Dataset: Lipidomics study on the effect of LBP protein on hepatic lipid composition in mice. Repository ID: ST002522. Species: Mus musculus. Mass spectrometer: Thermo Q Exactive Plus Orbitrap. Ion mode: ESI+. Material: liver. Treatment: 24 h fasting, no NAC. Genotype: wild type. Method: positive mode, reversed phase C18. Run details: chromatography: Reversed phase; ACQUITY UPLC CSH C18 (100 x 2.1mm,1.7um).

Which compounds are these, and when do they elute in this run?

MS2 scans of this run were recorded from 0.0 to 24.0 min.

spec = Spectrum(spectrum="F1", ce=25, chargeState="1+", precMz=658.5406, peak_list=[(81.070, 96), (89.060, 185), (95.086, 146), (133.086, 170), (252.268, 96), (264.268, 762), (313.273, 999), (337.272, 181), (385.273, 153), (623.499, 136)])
The ion is C41H72NO5+. Likely class: Glycerolipids. Confidence 0.97. RT = 14.1 min.
Assigned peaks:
  m/z 81.070 C6H9+
  m/z 95.086 C7H11+
  m/z 252.268 C17H34N+
  m/z 264.268 C18H34N+
  m/z 313.273 C19H37O3+
  m/z 385.273 C25H37O3+

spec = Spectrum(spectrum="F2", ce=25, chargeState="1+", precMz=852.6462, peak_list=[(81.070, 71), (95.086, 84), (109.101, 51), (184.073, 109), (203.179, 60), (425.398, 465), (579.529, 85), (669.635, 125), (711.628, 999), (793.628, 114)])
The ion is C49H91NO8P+. Likely class: Glycerophospholipids. Confidence 0.99. RT = 13.3 min.
Assigned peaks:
  m/z 81.070 C6H9+
  m/z 95.086 C7H11+
  m/z 109.101 C8H13+
  m/z 184.073 C5H15NO4P+
  m/z 203.179 C15H23+
  m/z 425.398 C27H53O3+
  m/z 711.628 C47H83O4+ loss of C2H8NO4P

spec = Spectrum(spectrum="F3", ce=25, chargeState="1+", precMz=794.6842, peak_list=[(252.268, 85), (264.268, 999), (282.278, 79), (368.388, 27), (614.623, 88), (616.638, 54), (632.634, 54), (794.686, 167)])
Ion C48H92NO7+, likely [M+H-H2O]+ of C48H93NO8; structure open. Likely class: Sphingolipids. Confidence 0.99. RT = 13.4 min.
Assigned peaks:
  m/z 252.268 C17H34N+
  m/z 264.268 C18H34N+
  m/z 282.278 C18H36NO+
  m/z 614.623 C42H80NO+ loss of C6H12O6
  m/z 616.638 C42H82NO+ loss of C6H10O6
  m/z 632.634 C42H82NO2+ loss of C6H10O5
  m/z 794.686 C48H92NO7+ precursor

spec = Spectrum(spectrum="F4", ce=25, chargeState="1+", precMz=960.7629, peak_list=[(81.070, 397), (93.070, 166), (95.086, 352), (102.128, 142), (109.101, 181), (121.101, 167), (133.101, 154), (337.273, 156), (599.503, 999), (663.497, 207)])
Best ion formula, uncertain: C61H102NO7+. Confidence 0.84. RT = 13.8 min.
Assigned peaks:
  m/z 81.070 C6H9+
  m/z 93.070 C7H9+
  m/z 95.086 C7H11+
  m/z 109.101 C8H13+
  m/z 121.101 C9H13+
  m/z 133.101 C10H13+
  m/z 599.503 C39H67O4+
  m/z 663.497 C43H67O5+

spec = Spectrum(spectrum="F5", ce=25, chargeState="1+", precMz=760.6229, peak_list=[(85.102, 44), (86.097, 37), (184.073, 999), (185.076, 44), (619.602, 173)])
The ion is C43H87NO7P+. Likely class: Glycerophospholipids. Confidence 1.00. RT = 13.0 min.
Assigned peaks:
  m/z 85.102 C6H13+
  m/z 184.073 C5H15NO4P+
  m/z 619.602 C41H79O3+ loss of C2H8NO4P

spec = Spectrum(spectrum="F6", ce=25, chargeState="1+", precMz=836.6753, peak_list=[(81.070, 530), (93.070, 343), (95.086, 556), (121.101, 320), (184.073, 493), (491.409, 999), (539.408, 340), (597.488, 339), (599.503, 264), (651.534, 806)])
Lipid: TG 50:8 (C53H86O6, [M+NH4]+). RT = 14.0 min.
Assigned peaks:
  m/z 81.070 C6H9+
  m/z 93.070 C7H9+
  m/z 95.086 C7H11+
  m/z 121.101 C9H13+
  m/z 491.409 C31H55O4+
  m/z 539.408 C35H55O4+
  m/z 597.488 C39H65O4+
  m/z 599.503 C39H67O4+
  m/z 651.534 C43H71O4+ loss of C10H19NO2

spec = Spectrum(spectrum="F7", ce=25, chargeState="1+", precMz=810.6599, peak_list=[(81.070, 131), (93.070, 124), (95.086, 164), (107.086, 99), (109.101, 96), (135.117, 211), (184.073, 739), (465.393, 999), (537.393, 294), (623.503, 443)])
Lipid: TG 48:7 (C51H84O6, [M+NH4]+). RT = 14.2 min.
Assigned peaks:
  m/z 81.070 C6H9+
  m/z 93.070 C7H9+
  m/z 95.086 C7H11+
  m/z 107.086 C8H11+
  m/z 109.101 C8H13+
  m/z 135.117 C10H15+
  m/z 465.393 C29H53O4+
  m/z 537.393 C35H53O4+
  m/z 623.503 C41H67O4+ loss of C10H21NO2

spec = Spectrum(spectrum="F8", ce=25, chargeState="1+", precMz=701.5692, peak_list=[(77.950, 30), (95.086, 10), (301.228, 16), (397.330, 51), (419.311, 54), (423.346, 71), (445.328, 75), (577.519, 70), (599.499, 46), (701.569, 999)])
Best ion formula, uncertain: C42H78NaO6+. RT = 14.0 min.
Assigned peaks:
  m/z 95.086 C7H11+
  m/z 397.330 C22H46NaO4+
  m/z 445.328 C26H46NaO4+
  m/z 701.569 C42H78NaO6+ precursor

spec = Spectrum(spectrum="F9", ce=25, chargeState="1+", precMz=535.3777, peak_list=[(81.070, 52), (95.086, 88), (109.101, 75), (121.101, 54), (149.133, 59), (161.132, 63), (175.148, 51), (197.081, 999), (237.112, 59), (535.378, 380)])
Best ion formula, uncertain: C35H51O4+. Confidence 0.69. RT = 13.1 min.
Assigned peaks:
  m/z 81.070 C6H9+
  m/z 95.086 C7H11+
  m/z 109.101 C8H13+
  m/z 121.101 C9H13+
  m/z 149.133 C11H17+
  m/z 161.132 C12H17+
  m/z 175.148 C13H19+
  m/z 197.081 C10H13O4+
  m/z 237.112 C13H17O4+
  m/z 535.378 C35H51O4+ precursor

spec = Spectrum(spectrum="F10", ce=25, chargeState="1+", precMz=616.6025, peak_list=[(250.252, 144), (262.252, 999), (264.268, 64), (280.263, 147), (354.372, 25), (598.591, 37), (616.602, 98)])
The ion is C41H78NO2+. Likely class: Fatty Acyls. Confidence 0.99. RT = 12.9 min.
Assigned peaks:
  m/z 250.252 C17H32N+
  m/z 262.252 C18H32N+
  m/z 280.263 C18H34NO+
  m/z 616.602 C41H78NO2+ precursor

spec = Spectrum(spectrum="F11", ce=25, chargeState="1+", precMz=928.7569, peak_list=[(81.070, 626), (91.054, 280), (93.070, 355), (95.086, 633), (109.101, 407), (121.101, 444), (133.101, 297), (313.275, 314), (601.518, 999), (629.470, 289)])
The ion is C57H102NO8+. Likely class: Glycerolipids. Confidence 0.92. RT = 13.6 min.
Assigned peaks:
  m/z 81.070 C6H9+
  m/z 91.054 C7H7+
  m/z 93.070 C7H9+
  m/z 95.086 C7H11+
  m/z 109.101 C8H13+
  m/z 121.101 C9H13+
  m/z 133.101 C10H13+
  m/z 313.275 C19H37O3+
  m/z 601.518 C39H69O4+

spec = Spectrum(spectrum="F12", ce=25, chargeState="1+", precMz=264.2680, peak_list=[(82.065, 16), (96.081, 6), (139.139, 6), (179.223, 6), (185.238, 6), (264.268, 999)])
The ion is C18H34N+. Possibly formed in the source. Confidence 0.94. RT = 13.4 min.
Assigned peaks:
  m/z 82.065 C5H8N+ loss of C13H26
  m/z 96.081 C6H10N+ loss of C12H24
  m/z 264.268 C18H34N+ precursor

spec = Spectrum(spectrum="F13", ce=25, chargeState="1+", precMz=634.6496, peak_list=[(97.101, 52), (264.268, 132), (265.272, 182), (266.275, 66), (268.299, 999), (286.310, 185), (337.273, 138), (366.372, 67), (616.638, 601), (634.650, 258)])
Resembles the [M+H-H2O]+ spectrum of Cer 42:2;O2 (m/z 630.6184); the precursor differs by +H4. Ion formula C42H84NO2+. The formula is firmer than the structure. RT = 14.1 min.
Assigned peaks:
  m/z 264.268 C18H34N+
  m/z 268.299 C18H38N+
  m/z 286.310 C18H40NO+
  m/z 616.638 C42H82NO+ loss of H2O
  m/z 634.650 C42H84NO2+ precursor

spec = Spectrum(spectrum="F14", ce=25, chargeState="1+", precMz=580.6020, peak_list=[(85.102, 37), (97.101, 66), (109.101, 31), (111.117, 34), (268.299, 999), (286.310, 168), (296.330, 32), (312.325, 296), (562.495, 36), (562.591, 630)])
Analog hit: Cer 38:0;O2 | [M+H]+ | delta -15.9949 | -O. So [M+H]+ of C38H77NO2. Suggests one oxygen fewer (a deoxy form). Treat the relationship as a lead only. RT = 13.2 min.
Assigned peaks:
  m/z 97.101 C7H13+
  m/z 109.101 C8H13+
  m/z 111.117 C8H15+
  m/z 268.299 C18H38N+
  m/z 286.310 C18H40NO+
  m/z 296.330 C20H42N+
  m/z 312.325 C20H42NO+
  m/z 562.591 C38H76NO+ loss of H2O

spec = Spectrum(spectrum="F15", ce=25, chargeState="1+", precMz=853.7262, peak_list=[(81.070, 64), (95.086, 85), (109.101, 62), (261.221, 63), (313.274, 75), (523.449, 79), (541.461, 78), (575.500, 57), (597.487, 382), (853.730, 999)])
The ion is C55H97O6+. Likely class: Glycerolipids. Confidence 0.95. RT = 14.0 min.
Assigned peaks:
  m/z 81.070 C6H9+
  m/z 95.086 C7H11+
  m/z 109.101 C8H13+
  m/z 261.221 C18H29O+
  m/z 313.274 C19H37O3+
  m/z 541.461 C36H61O3+
  m/z 597.487 C39H65O4+
  m/z 853.730 C55H97O6+ precursor

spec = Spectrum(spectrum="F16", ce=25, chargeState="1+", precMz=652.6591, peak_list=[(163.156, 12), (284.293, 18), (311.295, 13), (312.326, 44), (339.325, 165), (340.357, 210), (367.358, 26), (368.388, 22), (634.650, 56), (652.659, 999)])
Ion C42H86NO3+, likely [M+H]+ of C42H85NO3; structure open. Likely class: Sphingolipids. Confidence 0.96. RT = 14.0 min.
Assigned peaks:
  m/z 311.295 C20H39O2+
  m/z 312.326 C20H42NO+
  m/z 339.325 C22H43O2+
  m/z 340.357 C22H46NO+
  m/z 367.358 C24H47O2+
  m/z 368.388 C24H50NO+
  m/z 634.650 C42H84NO2+ loss of H2O
  m/z 652.659 C42H86NO3+ precursor

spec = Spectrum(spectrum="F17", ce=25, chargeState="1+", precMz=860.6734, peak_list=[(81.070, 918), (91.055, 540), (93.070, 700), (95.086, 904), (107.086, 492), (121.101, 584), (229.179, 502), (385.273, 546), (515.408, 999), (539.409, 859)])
Formula only (level 4): ion C55H90NO6+; adduct uncertain. RT = 13.6 min.
Assigned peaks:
  m/z 81.070 C6H9+
  m/z 91.055 C7H7+
  m/z 93.070 C7H9+
  m/z 95.086 C7H11+
  m/z 107.086 C8H11+
  m/z 121.101 C9H13+
  m/z 229.179 C13H25O3+
  m/z 515.408 C33H55O4+
  m/z 539.409 C35H55O4+

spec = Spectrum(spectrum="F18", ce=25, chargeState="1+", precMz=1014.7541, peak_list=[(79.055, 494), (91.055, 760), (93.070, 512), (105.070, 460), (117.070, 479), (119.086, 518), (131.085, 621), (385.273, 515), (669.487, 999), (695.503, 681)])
The ion is C67H100NO6+. Likely class: Glycerolipids. Confidence 0.92. RT = 14.4 min.
Assigned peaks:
  m/z 79.055 C6H7+
  m/z 91.055 C7H7+
  m/z 93.070 C7H9+
  m/z 105.070 C8H9+
  m/z 117.070 C9H9+
  m/z 119.086 C9H11+
  m/z 131.085 C10H11+
  m/z 669.487 C45H65O4+
  m/z 695.503 C47H67O4+

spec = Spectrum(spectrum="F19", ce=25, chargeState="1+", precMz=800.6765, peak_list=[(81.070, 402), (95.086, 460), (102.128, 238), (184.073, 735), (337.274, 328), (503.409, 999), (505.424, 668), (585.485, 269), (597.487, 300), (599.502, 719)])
Level 4: C50H90NO6+. RT = 14.4 min.
Assigned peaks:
  m/z 81.070 C6H9+
  m/z 95.086 C7H11+
  m/z 102.128 C6H16N+
  m/z 184.073 C9H12O4+•
  m/z 337.274 C21H37O3+
  m/z 503.409 C32H55O4+
  m/z 505.424 C32H57O4+
  m/z 597.487 C39H65O4+
  m/z 599.502 C39H67O4+

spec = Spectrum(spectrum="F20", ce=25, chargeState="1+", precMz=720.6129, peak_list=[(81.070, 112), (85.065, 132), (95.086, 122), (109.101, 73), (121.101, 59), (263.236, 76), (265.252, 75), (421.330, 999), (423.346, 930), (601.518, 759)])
Best ion formula, uncertain: C44H82NO6+. RT = 13.1 min.
Assigned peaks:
  m/z 81.070 C6H9+
  m/z 85.065 C5H9O+
  m/z 95.086 C7H11+
  m/z 109.101 C8H13+
  m/z 121.101 C9H13+
  m/z 263.236 C18H31O+
  m/z 421.330 C26H45O4+
  m/z 601.518 C39H69O4+ loss of C5H13NO2

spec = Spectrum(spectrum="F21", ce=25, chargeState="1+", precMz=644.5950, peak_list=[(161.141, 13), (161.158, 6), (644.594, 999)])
Lipid Cer 40:1;O2 (C40H79NO3, [M+Na]+); chains and positions are not fixed. Another ion of the same compound would help confirm this. Confidence 0.91. RT = 13.4 min

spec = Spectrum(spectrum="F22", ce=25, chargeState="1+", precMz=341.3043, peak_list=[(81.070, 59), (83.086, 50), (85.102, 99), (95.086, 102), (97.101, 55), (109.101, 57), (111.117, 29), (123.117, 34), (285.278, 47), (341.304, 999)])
Lipid MG 18:0 (C21H42O4, [M+H-H2O]+); chains and positions are not fixed. Confidence 0.90. RT = 14.0 min.
Assigned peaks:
  m/z 81.070 C6H9+
  m/z 83.086 C6H11+
  m/z 85.102 C6H13+
  m/z 95.086 C7H11+
  m/z 97.101 C7H13+
  m/z 109.101 C8H13+
  m/z 111.117 C8H15+
  m/z 123.117 C9H15+
  m/z 341.304 C21H41O3+ precursor

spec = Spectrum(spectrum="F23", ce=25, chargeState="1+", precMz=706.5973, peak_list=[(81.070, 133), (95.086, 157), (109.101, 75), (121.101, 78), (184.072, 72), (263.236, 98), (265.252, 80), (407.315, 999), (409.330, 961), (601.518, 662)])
[M+NH4]+ of TG 40:3, C43H76O6 (rule-based lipid annotation). RT = 12.8 min.
Assigned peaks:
  m/z 81.070 C6H9+
  m/z 95.086 C7H11+
  m/z 109.101 C8H13+
  m/z 121.101 C9H13+
  m/z 263.236 C18H31O+
  m/z 265.252 C18H33O+
  m/z 407.315 C25H43O4+
  m/z 409.330 C25H45O4+
  m/z 601.518 C39H69O4+ loss of C4H11NO2

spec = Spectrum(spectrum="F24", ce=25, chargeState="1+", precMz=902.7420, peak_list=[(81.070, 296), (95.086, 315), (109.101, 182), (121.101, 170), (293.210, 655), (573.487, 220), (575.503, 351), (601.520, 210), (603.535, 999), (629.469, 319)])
The ion is C55H100NO8+. Likely class: Glycerolipids. Confidence 0.92. RT = 13.1 min.
Assigned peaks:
  m/z 81.070 C6H9+
  m/z 95.086 C7H11+
  m/z 109.101 C8H13+
  m/z 121.101 C9H13+
  m/z 573.487 C37H65O4+
  m/z 575.503 C37H67O4+
  m/z 601.520 C39H69O4+
  m/z 603.535 C39H71O4+
  m/z 629.469 C38H63NO6+•

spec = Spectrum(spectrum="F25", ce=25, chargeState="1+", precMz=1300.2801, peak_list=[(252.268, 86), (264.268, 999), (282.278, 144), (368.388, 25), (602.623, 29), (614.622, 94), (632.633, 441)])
The ion is C84H167N2O6+. Likely class: Sphingolipids. Confidence 0.96. RT = 14.3 min.
Assigned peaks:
  m/z 252.268 C17H34N+
  m/z 264.268 C18H34N+

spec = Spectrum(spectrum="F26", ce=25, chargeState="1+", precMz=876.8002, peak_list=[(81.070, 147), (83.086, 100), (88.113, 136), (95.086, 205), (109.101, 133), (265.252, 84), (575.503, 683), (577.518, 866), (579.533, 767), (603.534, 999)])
The ion is C55H106NO6+. Likely class: Glycerolipids. Confidence 1.00. RT = 13.7 min.
Assigned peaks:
  m/z 81.070 C6H9+
  m/z 83.086 C6H11+
  m/z 95.086 C7H11+
  m/z 109.101 C8H13+
  m/z 575.503 C37H67O4+
  m/z 577.518 C37H69O4+
  m/z 579.533 C37H71O4+
  m/z 603.534 C39H71O4+

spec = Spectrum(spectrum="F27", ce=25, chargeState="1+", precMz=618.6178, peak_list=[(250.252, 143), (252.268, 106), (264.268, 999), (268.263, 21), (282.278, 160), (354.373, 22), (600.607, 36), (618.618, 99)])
The ion is C41H80NO2+. Likely class: Sphingolipids. Confidence 1.00. RT = 13.9 min.
Assigned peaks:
  m/z 250.252 C17H32N+
  m/z 252.268 C17H34N+
  m/z 264.268 C18H34N+
  m/z 618.618 C41H80NO2+ precursor

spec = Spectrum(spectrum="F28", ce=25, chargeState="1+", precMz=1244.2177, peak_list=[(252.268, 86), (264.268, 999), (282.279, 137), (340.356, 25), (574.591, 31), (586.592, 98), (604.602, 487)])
The ion is C80H159N2O6+. Likely class: Sphingolipids. Confidence 0.97. RT = 13.4 min.
Assigned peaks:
  m/z 252.268 C17H34N+
  m/z 264.268 C18H34N+
  m/z 282.279 C18H36NO+

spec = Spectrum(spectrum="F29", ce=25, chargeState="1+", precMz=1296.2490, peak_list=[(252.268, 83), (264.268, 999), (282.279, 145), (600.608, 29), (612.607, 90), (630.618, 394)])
The ion is C84H163N2O6+. Likely class: Sphingolipids. Confidence 0.93. RT = 13.3 min.
Assigned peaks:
  m/z 252.268 C17H34N+
  m/z 264.268 C18H34N+
  m/z 282.279 C18H36NO+

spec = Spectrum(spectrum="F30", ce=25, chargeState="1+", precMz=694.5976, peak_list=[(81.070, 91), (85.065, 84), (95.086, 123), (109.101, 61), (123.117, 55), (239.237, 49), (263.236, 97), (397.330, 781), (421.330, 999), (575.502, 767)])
Ion C42H80NO6+, likely [M+NH4]+ of C42H76O6; structure open. Likely class: Glycerolipids. Confidence 0.97. RT = 13.1 min.
Assigned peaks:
  m/z 81.070 C6H9+
  m/z 85.065 C5H9O+
  m/z 95.086 C7H11+
  m/z 109.101 C8H13+
  m/z 123.117 C9H15+
  m/z 239.237 C16H31O+
  m/z 263.236 C18H31O+
  m/z 397.330 C24H45O4+
  m/z 421.330 C26H45O4+
  m/z 575.502 C37H67O4+ loss of C5H13NO2

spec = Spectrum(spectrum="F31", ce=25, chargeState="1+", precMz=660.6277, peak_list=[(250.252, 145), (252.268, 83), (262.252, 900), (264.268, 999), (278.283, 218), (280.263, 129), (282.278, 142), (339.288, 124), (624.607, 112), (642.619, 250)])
Level 3: Cer 43:3;O2 | C43H81NO3 | [M+H]+. RT = 12.9 min.
Assigned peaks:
  m/z 250.252 C17H32N+
  m/z 262.252 C18H32N+
  m/z 264.268 C18H34N+
  m/z 280.263 C18H34NO+
  m/z 282.278 C18H36NO+
  m/z 624.607 C43H78NO+ loss of 2 H2O
  m/z 642.619 C43H80NO2+ loss of H2O

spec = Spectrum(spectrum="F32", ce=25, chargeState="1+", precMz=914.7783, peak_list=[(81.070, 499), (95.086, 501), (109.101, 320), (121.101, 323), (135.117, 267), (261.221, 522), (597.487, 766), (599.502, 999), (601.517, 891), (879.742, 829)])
The ion is C57H104NO7+. Likely class: Glycerolipids. Confidence 0.96. RT = 14.0 min.
Assigned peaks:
  m/z 81.070 C6H9+
  m/z 95.086 C7H11+
  m/z 109.101 C8H13+
  m/z 121.101 C9H13+
  m/z 135.117 C10H15+
  m/z 261.221 C18H29O+
  m/z 597.487 C39H65O4+
  m/z 599.502 C39H67O4+
  m/z 879.742 C57H99O6+ loss of H2O + NH3

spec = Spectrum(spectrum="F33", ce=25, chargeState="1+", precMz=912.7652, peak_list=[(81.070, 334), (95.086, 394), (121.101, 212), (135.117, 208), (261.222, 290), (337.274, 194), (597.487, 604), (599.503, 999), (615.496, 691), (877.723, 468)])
The ion is C57H102NO7+. Likely class: Glycerolipids. Confidence 0.92. RT = 13.5 min.
Assigned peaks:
  m/z 81.070 C6H9+
  m/z 95.086 C7H11+
  m/z 121.101 C9H13+
  m/z 135.117 C10H15+
  m/z 261.222 C18H29O+
  m/z 337.274 C21H37O3+
  m/z 597.487 C39H65O4+
  m/z 599.503 C39H67O4+

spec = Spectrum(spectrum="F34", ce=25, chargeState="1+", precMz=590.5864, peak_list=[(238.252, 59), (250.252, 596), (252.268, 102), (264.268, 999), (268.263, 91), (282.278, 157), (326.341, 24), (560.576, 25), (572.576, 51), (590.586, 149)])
Cer 39:1;O2, C39H77NO3, [M+H-H2O]+; ceramide by its class-specific fragments. RT = 12.8 min.
Assigned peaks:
  m/z 238.252 C16H32N+
  m/z 250.252 C17H32N+
  m/z 572.576 C39H74NO+ loss of H2O
  m/z 590.586 C39H76NO2+ precursor

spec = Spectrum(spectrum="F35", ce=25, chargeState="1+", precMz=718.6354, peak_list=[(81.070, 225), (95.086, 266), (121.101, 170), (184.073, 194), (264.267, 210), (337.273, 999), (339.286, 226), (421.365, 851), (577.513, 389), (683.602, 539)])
Head-group and chain ions give diacylglycerol: DG 18:2_24:2, C45H80O5, [M+NH4]+. Chain lengths come from the fragments; sn-positions and double-bond positions are open. RT = 13.4 min.
Assigned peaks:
  m/z 81.070 C6H9+
  m/z 95.086 C7H11+
  m/z 121.101 C9H13+
  m/z 337.273 C21H37O3+

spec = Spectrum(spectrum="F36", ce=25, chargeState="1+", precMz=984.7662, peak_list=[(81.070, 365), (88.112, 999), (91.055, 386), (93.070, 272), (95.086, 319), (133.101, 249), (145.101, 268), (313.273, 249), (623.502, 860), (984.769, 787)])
Level 4: C63H102NO7+. RT = 14.0 min.
Assigned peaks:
  m/z 81.070 C6H9+
  m/z 88.112 C5H14N+
  m/z 91.055 C7H7+
  m/z 93.070 C7H9+
  m/z 95.086 C7H11+
  m/z 133.101 C10H13+
  m/z 145.101 C11H13+
  m/z 984.769 C63H102NO7+ precursor

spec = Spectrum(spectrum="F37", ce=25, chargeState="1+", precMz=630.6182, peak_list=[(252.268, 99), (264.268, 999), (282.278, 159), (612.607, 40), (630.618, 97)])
The ion is C42H80NO2+. Likely class: Sphingolipids. Confidence 1.00. RT = 13.3 min.
Assigned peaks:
  m/z 252.268 C17H34N+
  m/z 264.268 C18H34N+
  m/z 282.278 C18H36NO+
  m/z 630.618 C42H80NO2+ precursor
